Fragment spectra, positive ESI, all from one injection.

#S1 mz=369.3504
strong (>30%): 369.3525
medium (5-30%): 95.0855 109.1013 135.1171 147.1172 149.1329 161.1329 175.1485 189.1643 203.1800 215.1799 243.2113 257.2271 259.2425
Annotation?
The ion is C27H45+. Observed at 74.3 min.
Peak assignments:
- 95.0855 = C7H11+
- 109.1013 = C8H13+
- 135.1171 = C10H15+
- 147.1172 = C11H15+
- 149.1329 = C11H17+
- 161.1329 = C12H17+
- 175.1485 = C13H19+ loss of C14H26
- 189.1643 = C14H21+ loss of C13H24
- 203.1800 = C15H23+ loss of C12H22
- 215.1799 = C16H23+ loss of C11H22
- 243.2113 = C18H27+ loss of C9H18
- 257.2271 = C19H29+ loss of C8H16
- 259.2425 = C19H31+ loss of C8H14
- 369.3525 = C27H45+ (precursor)

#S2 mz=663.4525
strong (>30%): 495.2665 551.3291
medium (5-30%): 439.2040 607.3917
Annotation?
[M+H]+, C42H63O4P, CC(C)(C)c1ccc(OP(=O)(Oc2ccc(C(C)(C)C)cc2C(C)(C)C)Oc2ccc(C(C)(C)C)cc2C(C)(C)C)c(C(C)(C)C)c1, Tris(2,4-di-tert-butylphenyl)phosphate [level 2]. Observed at 87.8 min.
Peak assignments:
- 439.2040 = C26H32O4P+
- 495.2665 = C30H40O4P+ loss of C12H24
- 551.3291 = C34H48O4P+ loss of C8H16
- 607.3917 = C38H56O4P+ loss of C4H8

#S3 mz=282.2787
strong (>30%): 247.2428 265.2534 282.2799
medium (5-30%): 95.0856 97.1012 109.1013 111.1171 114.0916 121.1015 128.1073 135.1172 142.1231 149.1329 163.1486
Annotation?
[M+H]+ of FA 18:1 amide, C18H35NO; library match, given at the level the spectrum supports. Observed at 83.7 min.
Peak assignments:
- 95.0856 = C7H11+ loss of C11H25NO
- 97.1012 = C7H13+ loss of C11H23NO
- 109.1013 = C8H13+ loss of C10H23NO
- 111.1171 = C8H15+ loss of C10H21NO
- 114.0916 = C6H12NO+ loss of C12H24
- 121.1015 = C9H13+ loss of C9H23NO
- 128.1073 = C7H14NO+ loss of C11H22
- 135.1172 = C10H15+ loss of C8H21NO
- 142.1231 = C8H16NO+ loss of C10H20
- 149.1329 = C11H17+ loss of C7H19NO
- 247.2428 = C18H31+ loss of H2O + NH3
- 265.2534 = C18H33O+ loss of NH3
- 282.2799 = C18H36NO+ (precursor)

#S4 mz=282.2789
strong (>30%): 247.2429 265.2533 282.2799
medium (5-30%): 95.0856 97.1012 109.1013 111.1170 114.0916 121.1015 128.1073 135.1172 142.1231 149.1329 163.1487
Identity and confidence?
FA 18:1 amide, C18H35NO, [M+H]+ (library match). Observed at 87.1 min.
Peak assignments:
- 95.0856 = C7H11+ loss of C11H25NO
- 97.1012 = C7H13+ loss of C11H23NO
- 109.1013 = C8H13+ loss of C10H23NO
- 111.1170 = C8H15+ loss of C10H21NO
- 114.0916 = C6H12NO+ loss of C12H24
- 121.1015 = C9H13+ loss of C9H23NO
- 128.1073 = C7H14NO+ loss of C11H22
- 135.1172 = C10H15+ loss of C8H21NO
- 142.1231 = C8H16NO+ loss of C10H20
- 149.1329 = C11H17+ loss of C7H19NO
- 247.2429 = C18H31+ loss of H2O + NH3
- 265.2533 = C18H33O+ loss of NH3
- 282.2799 = C18H36NO+ (precursor)

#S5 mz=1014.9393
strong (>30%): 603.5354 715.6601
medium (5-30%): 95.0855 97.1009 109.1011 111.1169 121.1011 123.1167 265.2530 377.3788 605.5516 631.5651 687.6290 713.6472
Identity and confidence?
triacylglycerol; TG 62:3; C65H120O6; [M+NH4]+. Sum composition; the individual chains are not resolved. Observed at 73.6 min.
Peak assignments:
- 95.0855 = C7H11+
- 97.1009 = C7H13+
- 109.1011 = C8H13+
- 111.1169 = C8H15+
- 121.1011 = C9H13+
- 123.1167 = C9H15+
- 265.2530 = C18H33O+
- 377.3788 = C26H49O+
- 603.5354 = C39H71O4+
- 605.5516 = C39H73O4+
- 631.5651 = C41H75O4+
- 687.6290 = C45H83O4+
- 713.6472 = C47H85O4+
- 715.6601 = C47H87O4+

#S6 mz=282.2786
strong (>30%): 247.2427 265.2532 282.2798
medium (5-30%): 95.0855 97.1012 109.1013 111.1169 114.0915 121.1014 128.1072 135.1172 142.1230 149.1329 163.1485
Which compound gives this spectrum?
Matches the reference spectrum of FA 18:1 amide: C18H35NO, ion [M+H]+. Observed at 75.9 min.
Peak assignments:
- 95.0855 = C7H11+ loss of C11H25NO
- 97.1012 = C7H13+ loss of C11H23NO
- 109.1013 = C8H13+ loss of C10H23NO
- 111.1169 = C8H15+ loss of C10H21NO
- 114.0915 = C6H12NO+ loss of C12H24
- 121.1014 = C9H13+ loss of C9H23NO
- 128.1072 = C7H14NO+ loss of C11H22
- 135.1172 = C10H15+ loss of C8H21NO
- 142.1230 = C8H16NO+ loss of C10H20
- 149.1329 = C11H17+ loss of C7H19NO
- 247.2427 = C18H31+ loss of H2O + NH3
- 265.2532 = C18H33O+ loss of NH3
- 282.2798 = C18H36NO+ (precursor)

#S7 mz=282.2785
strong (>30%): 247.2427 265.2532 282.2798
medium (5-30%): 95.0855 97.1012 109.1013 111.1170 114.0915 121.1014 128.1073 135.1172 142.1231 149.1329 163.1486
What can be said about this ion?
C18H35NO, seen as [M+H]+: FA 18:1 amide. The chain is known only by its carbons and double bonds. Observed at 74.8 min.
Peak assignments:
- 95.0855 = C7H11+ loss of C11H25NO
- 97.1012 = C7H13+ loss of C11H23NO
- 109.1013 = C8H13+ loss of C10H23NO
- 111.1170 = C8H15+ loss of C10H21NO
- 114.0915 = C6H12NO+ loss of C12H24
- 121.1014 = C9H13+ loss of C9H23NO
- 128.1073 = C7H14NO+ loss of C11H22
- 135.1172 = C10H15+ loss of C8H21NO
- 142.1231 = C8H16NO+ loss of C10H20
- 149.1329 = C11H17+ loss of C7H19NO
- 247.2427 = C18H31+ loss of H2O + NH3
- 265.2532 = C18H33O+ loss of NH3
- 282.2798 = C18H36NO+ (precursor)

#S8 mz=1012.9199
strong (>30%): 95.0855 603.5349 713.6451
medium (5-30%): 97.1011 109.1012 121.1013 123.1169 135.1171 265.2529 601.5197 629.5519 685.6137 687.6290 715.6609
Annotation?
triacylglycerol; TG 62:4; C65H118O6; [M+NH4]+. Observed at 73.2 min.
Peak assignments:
- 95.0855 = C7H11+
- 97.1011 = C7H13+
- 109.1012 = C8H13+
- 121.1013 = C9H13+
- 123.1169 = C9H15+
- 135.1171 = C10H15+
- 265.2529 = C18H33O+
- 601.5197 = C39H69O4+
- 603.5349 = C39H71O4+
- 629.5519 = C41H73O4+
- 685.6137 = C45H81O4+
- 687.6290 = C45H83O4+
- 713.6451 = C47H85O4+
- 715.6609 = C47H87O4+

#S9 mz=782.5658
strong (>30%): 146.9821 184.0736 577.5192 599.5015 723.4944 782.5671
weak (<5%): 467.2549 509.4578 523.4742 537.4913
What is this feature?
[M+Na]+ of PC 34:1, C42H82NO8P. Observed at 82.2 min.
Peak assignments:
- 146.9821 = C2H5NaO4P+
- 467.2549 = C23H41NaO6P+
- 509.4578 = C32H61O4+
- 523.4742 = C33H63O4+
- 599.5015 = C37H68NaO4+ loss of C5H14NO4P
- 723.4944 = C39H73NaO8P+ loss of C3H9N
- 782.5671 = C42H82NNaO8P+ (precursor)

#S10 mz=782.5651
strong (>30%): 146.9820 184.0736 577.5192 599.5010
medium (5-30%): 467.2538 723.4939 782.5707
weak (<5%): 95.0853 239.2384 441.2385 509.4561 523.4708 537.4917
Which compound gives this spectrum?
[M+Na]+ of PC 34:1, C42H82NO8P. Observed at 78.3 min.
Peak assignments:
- 146.9820 = C2H5NaO4P+
- 467.2538 = C23H41NaO6P+
- 599.5010 = C37H68NaO4+ loss of C5H14NO4P
- 723.4939 = C39H73NaO8P+ loss of C3H9N
- 782.5707 = C42H82NNaO8P+ (precursor)

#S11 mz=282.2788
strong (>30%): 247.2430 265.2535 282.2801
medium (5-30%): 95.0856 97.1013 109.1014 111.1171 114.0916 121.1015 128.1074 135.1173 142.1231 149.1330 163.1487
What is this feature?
[M+H]+ of FA 18:1 amide, C18H35NO; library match, given at the level the spectrum supports. Observed at 81.5 min.
Peak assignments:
- 95.0856 = C7H11+ loss of C11H25NO
- 97.1013 = C7H13+ loss of C11H23NO
- 109.1014 = C8H13+ loss of C10H23NO
- 111.1171 = C8H15+ loss of C10H21NO
- 114.0916 = C6H12NO+ loss of C12H24
- 121.1015 = C9H13+ loss of C9H23NO
- 128.1074 = C7H14NO+ loss of C11H22
- 135.1173 = C10H15+ loss of C8H21NO
- 142.1231 = C8H16NO+ loss of C10H20
- 149.1330 = C11H17+ loss of C7H19NO
- 247.2430 = C18H31+ loss of H2O + NH3
- 265.2535 = C18H33O+ loss of NH3
- 282.2801 = C18H36NO+ (precursor)

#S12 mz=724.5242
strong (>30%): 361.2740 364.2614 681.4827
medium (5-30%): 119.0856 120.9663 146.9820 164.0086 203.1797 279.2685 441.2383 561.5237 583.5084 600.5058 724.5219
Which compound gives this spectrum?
[M+H]+ of PE O-36:5, C41H74NO7P. Observed at 77.7 min.
Peak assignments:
- 119.0856 = C9H11+
- 203.1797 = C15H23+
- 279.2685 = C19H35O+
- 361.2740 = C23H37O3+
- 364.2614 = C18H39NO4P+
- 561.5237 = C37H69O3+ loss of C4H6NO4P
- 583.5084 = C39H67O3+ loss of C2H8NO4P
- 724.5219 = C41H75NO7P+ (precursor)

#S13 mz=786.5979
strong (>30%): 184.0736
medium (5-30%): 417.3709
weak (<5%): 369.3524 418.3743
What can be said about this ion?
Fragments are those of a phosphatidylcholine. Mass fits PC 36:2, C44H84NO8P, as [M+H]+. Observed at 76.6 min.
Peak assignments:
- 184.0736 = C5H15NO4P+

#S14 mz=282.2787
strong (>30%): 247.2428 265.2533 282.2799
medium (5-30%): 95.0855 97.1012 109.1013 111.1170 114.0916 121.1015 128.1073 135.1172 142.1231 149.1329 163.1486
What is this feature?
FA 18:1 amide, C18H35NO, [M+H]+ (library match). Observed at 84.9 min.
Peak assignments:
- 95.0855 = C7H11+ loss of C11H25NO
- 97.1012 = C7H13+ loss of C11H23NO
- 109.1013 = C8H13+ loss of C10H23NO
- 111.1170 = C8H15+ loss of C10H21NO
- 114.0916 = C6H12NO+ loss of C12H24
- 121.1015 = C9H13+ loss of C9H23NO
- 128.1073 = C7H14NO+ loss of C11H22
- 135.1172 = C10H15+ loss of C8H21NO
- 142.1231 = C8H16NO+ loss of C10H20
- 149.1329 = C11H17+ loss of C7H19NO
- 247.2428 = C18H31+ loss of H2O + NH3
- 265.2533 = C18H33O+ loss of NH3
- 282.2799 = C18H36NO+ (precursor)

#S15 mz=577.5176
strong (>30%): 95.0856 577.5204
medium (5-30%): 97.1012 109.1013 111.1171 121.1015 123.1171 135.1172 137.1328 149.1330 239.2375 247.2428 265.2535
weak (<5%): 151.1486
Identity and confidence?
The ion is C37H69O4+. Observed at 74.9 min.
Peak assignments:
- 95.0856 = C7H11+
- 97.1012 = C7H13+
- 109.1013 = C8H13+
- 111.1171 = C8H15+
- 121.1015 = C9H13+
- 123.1171 = C9H15+
- 135.1172 = C10H15+
- 137.1328 = C10H17+
- 149.1330 = C11H17+
- 151.1486 = C11H19+
- 239.2375 = C16H31O+
- 247.2428 = C18H31+
- 265.2535 = C18H33O+
- 577.5204 = C37H69O4+ (precursor)

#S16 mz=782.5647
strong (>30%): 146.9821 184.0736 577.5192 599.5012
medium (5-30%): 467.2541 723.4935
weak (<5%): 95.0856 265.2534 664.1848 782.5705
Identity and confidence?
[M+Na]+ of PC 34:1, C42H82NO8P. Observed at 79.4 min.
Peak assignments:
- 146.9821 = C2H5NaO4P+
- 467.2541 = C23H41NaO6P+
- 599.5012 = C37H68NaO4+ loss of C5H14NO4P
- 723.4935 = C39H73NaO8P+ loss of C3H9N
- 782.5705 = C42H82NNaO8P+ (precursor)

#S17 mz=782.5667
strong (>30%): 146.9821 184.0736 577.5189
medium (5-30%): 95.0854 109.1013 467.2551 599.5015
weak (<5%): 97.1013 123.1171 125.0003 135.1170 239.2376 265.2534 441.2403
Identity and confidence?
[M+Na]+ of PC 34:1, C42H82NO8P. Observed at 80.8 min.
Peak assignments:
- 95.0854 = C7H11+
- 109.1013 = C8H13+
- 146.9821 = C2H5NaO4P+
- 265.2534 = C18H33O+
- 467.2551 = C23H41NaO6P+
- 599.5015 = C37H68NaO4+ loss of C5H14NO4P

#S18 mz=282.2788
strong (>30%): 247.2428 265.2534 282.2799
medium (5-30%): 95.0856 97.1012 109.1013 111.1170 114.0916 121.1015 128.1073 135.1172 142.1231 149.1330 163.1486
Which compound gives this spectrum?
[M+H]+ of FA 18:1 amide, C18H35NO; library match, given at the level the spectrum supports. Observed at 86.0 min.
Peak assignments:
- 95.0856 = C7H11+ loss of C11H25NO
- 97.1012 = C7H13+ loss of C11H23NO
- 109.1013 = C8H13+ loss of C10H23NO
- 111.1170 = C8H15+ loss of C10H21NO
- 114.0916 = C6H12NO+ loss of C12H24
- 121.1015 = C9H13+ loss of C9H23NO
- 128.1073 = C7H14NO+ loss of C11H22
- 135.1172 = C10H15+ loss of C8H21NO
- 142.1231 = C8H16NO+ loss of C10H20
- 149.1330 = C11H17+ loss of C7H19NO
- 247.2428 = C18H31+ loss of H2O + NH3
- 265.2534 = C18H33O+ loss of NH3
- 282.2799 = C18H36NO+ (precursor)

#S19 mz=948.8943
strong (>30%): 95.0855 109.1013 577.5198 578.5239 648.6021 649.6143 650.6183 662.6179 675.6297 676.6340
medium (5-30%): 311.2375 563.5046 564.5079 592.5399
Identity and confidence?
triacylglycerol; TG 57:1; C60H114O6; [M+NH4]+. Observed at 73.4 min.
Peak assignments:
- 95.0855 = C7H11+
- 109.1013 = C8H13+
- 311.2375 = C22H31O+
- 563.5046 = C36H67O4+
- 577.5198 = C37H69O4+
- 649.6143 = C42H81O4+
- 675.6297 = C44H83O4+

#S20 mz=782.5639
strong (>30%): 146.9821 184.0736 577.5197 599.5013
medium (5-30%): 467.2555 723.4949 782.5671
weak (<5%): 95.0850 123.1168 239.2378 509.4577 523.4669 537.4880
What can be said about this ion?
[M+Na]+ of PC 34:1, C42H82NO8P. Observed at 90.0 min.
Peak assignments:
- 146.9821 = C2H5NaO4P+
- 467.2555 = C23H41NaO6P+
- 599.5013 = C37H68NaO4+ loss of C5H14NO4P
- 723.4949 = C39H73NaO8P+ loss of C3H9N
- 782.5671 = C42H82NNaO8P+ (precursor)

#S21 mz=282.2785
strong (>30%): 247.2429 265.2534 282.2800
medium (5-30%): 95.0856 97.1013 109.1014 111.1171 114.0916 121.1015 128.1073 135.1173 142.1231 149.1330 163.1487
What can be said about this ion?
C18H35NO, seen as [M+H]+: FA 18:1 amide. The chain is known only by its carbons and double bonds. Observed at 78.1 min.
Peak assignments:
- 95.0856 = C7H11+ loss of C11H25NO
- 97.1013 = C7H13+ loss of C11H23NO
- 109.1014 = C8H13+ loss of C10H23NO
- 111.1171 = C8H15+ loss of C10H21NO
- 114.0916 = C6H12NO+ loss of C12H24
- 121.1015 = C9H13+ loss of C9H23NO
- 128.1073 = C7H14NO+ loss of C11H22
- 135.1173 = C10H15+ loss of C8H21NO
- 142.1231 = C8H16NO+ loss of C10H20
- 149.1330 = C11H17+ loss of C7H19NO
- 247.2429 = C18H31+ loss of H2O + NH3
- 265.2534 = C18H33O+ loss of NH3
- 282.2800 = C18H36NO+ (precursor)

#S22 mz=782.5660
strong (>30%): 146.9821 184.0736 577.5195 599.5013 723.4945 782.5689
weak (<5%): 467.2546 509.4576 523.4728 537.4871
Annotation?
[M+Na]+ of PC 34:1, C42H82NO8P. Observed at 75.8 min.
Peak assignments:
- 146.9821 = C2H5NaO4P+
- 523.4728 = C33H63O4+
- 599.5013 = C37H68NaO4+ loss of C5H14NO4P
- 723.4945 = C39H73NaO8P+ loss of C3H9N
- 782.5689 = C42H82NNaO8P+ (precursor)

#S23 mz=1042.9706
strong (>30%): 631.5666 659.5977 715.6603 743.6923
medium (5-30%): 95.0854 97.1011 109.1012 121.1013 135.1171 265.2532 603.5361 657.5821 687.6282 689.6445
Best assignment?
Best ion formula, uncertain: C67H128NO6+. Observed at 74.2 min.
Peak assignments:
- 95.0854 = C7H11+
- 97.1011 = C7H13+
- 109.1012 = C8H13+
- 121.1013 = C9H13+
- 135.1171 = C10H15+
- 265.2532 = C18H33O+
- 603.5361 = C39H71O4+
- 631.5666 = C41H75O4+
- 657.5821 = C43H77O4+
- 659.5977 = C43H79O4+
- 687.6282 = C45H83O4+
- 689.6445 = C45H85O4+
- 715.6603 = C47H87O4+
- 743.6923 = C49H91O4+

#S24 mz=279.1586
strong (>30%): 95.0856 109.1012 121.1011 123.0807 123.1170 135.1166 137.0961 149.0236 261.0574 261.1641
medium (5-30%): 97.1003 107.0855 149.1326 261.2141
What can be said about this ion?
The ion is C16H23O4+. Observed at 76.9 min.
Peak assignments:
- 95.0856 = C7H11+ loss of C9H12O4
- 107.0855 = C8H11+ loss of C8H12O4
- 109.1012 = C8H13+ loss of C8H10O4
- 121.1011 = C9H13+ loss of C7H10O4
- 123.0807 = C8H11O+ loss of C8H12O3
- 123.1170 = C9H15+ loss of C7H8O4
- 135.1166 = C10H15+ loss of C6H8O4
- 137.0961 = C9H13O+ loss of C7H10O3
- 149.0236 = C8H5O3+ loss of C8H18O
- 149.1326 = C11H17+ loss of C5H6O4

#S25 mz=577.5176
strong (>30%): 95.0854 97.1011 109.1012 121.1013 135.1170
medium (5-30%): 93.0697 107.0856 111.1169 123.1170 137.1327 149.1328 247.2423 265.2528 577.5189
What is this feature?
The ion is C37H69O4+. Observed at 73.6 min.
Peak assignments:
- 93.0697 = C7H9+
- 95.0854 = C7H11+
- 97.1011 = C7H13+
- 107.0856 = C8H11+
- 109.1012 = C8H13+
- 111.1169 = C8H15+
- 121.1013 = C9H13+
- 123.1170 = C9H15+
- 135.1170 = C10H15+
- 137.1327 = C10H17+
- 149.1328 = C11H17+
- 247.2423 = C18H31+
- 265.2528 = C18H33O+
- 577.5189 = C37H69O4+ (precursor)

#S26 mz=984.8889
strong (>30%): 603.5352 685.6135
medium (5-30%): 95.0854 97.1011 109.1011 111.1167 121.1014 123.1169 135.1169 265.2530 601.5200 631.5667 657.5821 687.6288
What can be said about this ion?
Level 3: TG 60:4 | C63H114O6 | [M+NH4]+. Only the total of carbons and double bonds is known. Observed at 72.6 min.
Peak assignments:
- 95.0854 = C7H11+
- 97.1011 = C7H13+
- 109.1011 = C8H13+
- 111.1167 = C8H15+
- 121.1014 = C9H13+
- 123.1169 = C9H15+
- 135.1169 = C10H15+
- 265.2530 = C18H33O+
- 601.5200 = C39H69O4+
- 603.5352 = C39H71O4+
- 631.5667 = C41H75O4+
- 657.5821 = C43H77O4+
- 685.6135 = C45H81O4+
- 687.6288 = C45H83O4+

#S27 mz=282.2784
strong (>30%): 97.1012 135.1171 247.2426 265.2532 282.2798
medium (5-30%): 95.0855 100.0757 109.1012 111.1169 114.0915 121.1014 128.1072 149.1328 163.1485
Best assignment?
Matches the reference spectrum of FA 18:1 amide: C18H35NO, ion [M+H]+. Observed at 73.8 min.
Peak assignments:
- 95.0855 = C7H11+ loss of C11H25NO
- 97.1012 = C7H13+ loss of C11H23NO
- 100.0757 = C5H10NO+ loss of C13H26
- 109.1012 = C8H13+ loss of C10H23NO
- 111.1169 = C8H15+ loss of C10H21NO
- 114.0915 = C6H12NO+ loss of C12H24
- 121.1014 = C9H13+ loss of C9H23NO
- 128.1072 = C7H14NO+ loss of C11H22
- 135.1171 = C10H15+ loss of C8H21NO
- 149.1328 = C11H17+ loss of C7H19NO
- 247.2426 = C18H31+ loss of H2O + NH3
- 265.2532 = C18H33O+ loss of NH3
- 282.2798 = C18H36NO+ (precursor)

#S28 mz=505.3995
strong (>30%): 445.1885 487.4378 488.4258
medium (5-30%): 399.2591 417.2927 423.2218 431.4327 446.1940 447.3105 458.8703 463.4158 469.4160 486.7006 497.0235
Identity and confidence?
Unknown. Observed at 81.8 min.

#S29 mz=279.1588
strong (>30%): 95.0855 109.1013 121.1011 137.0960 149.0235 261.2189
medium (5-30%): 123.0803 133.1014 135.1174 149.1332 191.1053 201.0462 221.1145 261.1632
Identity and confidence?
C16H23O4+; most likely C16H22O4 as [M+H]+. No structure assigned. Observed at 89.2 min.
Possible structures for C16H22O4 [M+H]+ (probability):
- Dibutyl phthalate, CCCCOC(=O)c1ccccc1C(=O)OCCCC (30%)
- Diisobutyl phthalate, CC(C)COC(=O)c1ccccc1C(=O)OCC(C)C (5%)
- none of these (65%)
Peak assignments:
- 95.0855 = C7H11+ loss of C9H12O4
- 109.1013 = C8H13+ loss of C8H10O4
- 121.1011 = C9H13+ loss of C7H10O4
- 123.0803 = C8H11O+ loss of C8H12O3
- 133.1014 = C10H13+ loss of C6H10O4
- 135.1174 = C10H15+ loss of C6H8O4
- 137.0960 = C9H13O+ loss of C7H10O3
- 149.0235 = C8H5O3+ loss of C8H18O
- 149.1332 = C11H17+ loss of C5H6O4

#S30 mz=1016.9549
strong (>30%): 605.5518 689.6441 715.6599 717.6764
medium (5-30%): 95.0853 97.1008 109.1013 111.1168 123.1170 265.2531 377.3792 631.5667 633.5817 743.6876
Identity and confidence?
Lipid: TG 62:2 (C65H122O6, [M+NH4]+). Observed at 74.1 min.
Peak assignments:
- 95.0853 = C7H11+
- 97.1008 = C7H13+
- 109.1013 = C8H13+
- 111.1168 = C8H15+
- 123.1170 = C9H15+
- 265.2531 = C18H33O+
- 377.3792 = C26H49O+
- 605.5518 = C39H73O4+
- 631.5667 = C41H75O4+
- 633.5817 = C41H77O4+
- 689.6441 = C45H85O4+
- 715.6599 = C47H87O4+
- 717.6764 = C47H89O4+

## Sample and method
Organism or sample type: Homo sapiens
Mass spectrometer: LTQ Orbitrap Velos
Method: lipidomics, positive mode
Material: Calu-3 2B4 cells
Treatment: MERS-CoV delta4b mutant infection
Time: 12 hours
Data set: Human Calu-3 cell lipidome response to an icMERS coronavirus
